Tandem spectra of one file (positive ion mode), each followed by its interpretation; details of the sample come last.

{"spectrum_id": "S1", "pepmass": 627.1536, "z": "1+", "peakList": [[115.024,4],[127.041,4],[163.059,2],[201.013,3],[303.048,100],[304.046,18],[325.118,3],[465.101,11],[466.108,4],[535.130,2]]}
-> Ion C27H31O17+, likely [M+H]+ of C27H30O17; structure open. Class: Flavonoids. Confidence 0.90. It comes off at 2.0 min.
Assigned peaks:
m/z 303.048 C15H11O7+
m/z 465.101 C21H21O12+ (C6H10O5 lost)
Possible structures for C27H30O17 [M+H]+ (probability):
q-Gal-glu, O=c1c(OC2OC(CO)C(O)C(O)C2O)c(-c2ccc(O)c(O)c2)oc2cc(OC3OC(CO)C(O)C(O)C3O)cc(O)c12 (0.41)
Quercetin-3,4'-O-di-beta-glucoside, O=c1c(OC2OC(CO)C(O)C(O)C2O)c(-c2ccc(OC3OC(CO)C(O)C(O)C3O)c(O)c2)oc2cc(O)cc(O)c12 (0.08)
Linocinamarin, O=c1c(OC2OC(CO)C(O)C(O)C2O)c(-c2ccc(O)cc2)oc2c(OC3OC(CO)C(O)C(O)C3O)c(O)cc(O)c12 (0.07)
Quercetin 3-gentiobioside, O=c1c(OC2OC(COC3OC(CO)C(O)C(O)C3O)C(O)C(O)C2O)c(-c2ccc(O)c(O)c2)oc2cc(O)cc(O)c12 (0.04)
something else (0.40)

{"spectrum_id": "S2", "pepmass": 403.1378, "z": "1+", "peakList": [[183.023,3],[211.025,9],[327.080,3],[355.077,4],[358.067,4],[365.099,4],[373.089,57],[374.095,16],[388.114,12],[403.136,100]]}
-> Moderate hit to Nobiletin, COc1ccc(-c2cc(=O)c3c(OC)c(OC)c(OC)c(OC)c3o2)cc1OC; C21H22O8 as [M+H]+. The formula is firmer than the structure. It comes off at 5.3 min.
Assigned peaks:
m/z 211.025 C9H7O6+ (C12H16O2 lost)
m/z 355.077 C19H15O7+ (C2H8O lost)
m/z 373.089 C19H17O8+ (C2H6 lost)
m/z 403.136 precursor

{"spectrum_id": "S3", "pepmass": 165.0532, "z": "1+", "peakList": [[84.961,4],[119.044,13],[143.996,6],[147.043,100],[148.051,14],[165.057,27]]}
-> Composition C9H9O3+; not identified further. Confidence 1.00. It comes off at 1.5 min.
Assigned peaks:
m/z 147.043 C9H7O2+ (H2O lost)

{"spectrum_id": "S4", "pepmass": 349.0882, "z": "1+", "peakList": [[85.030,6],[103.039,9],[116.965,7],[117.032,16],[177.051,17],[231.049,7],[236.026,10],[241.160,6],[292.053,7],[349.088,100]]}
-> Composition C15H18NaO8+; not identified further. Another ion of the same compound would help confirm this. Confidence 0.92. It comes off at 1.5 min.
Assigned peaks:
m/z 103.039 C4H7O3+
m/z 177.051 C8H10NaO3+ (C7H8O5 lost)
m/z 231.049 C9H11O7+ (C6H7NaO lost)
m/z 349.088 precursor

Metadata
Source: Citrus sinensis
Acquired on: maXis 4G
Sample metadata: extract: ethanol (100%); material: leaf
Study: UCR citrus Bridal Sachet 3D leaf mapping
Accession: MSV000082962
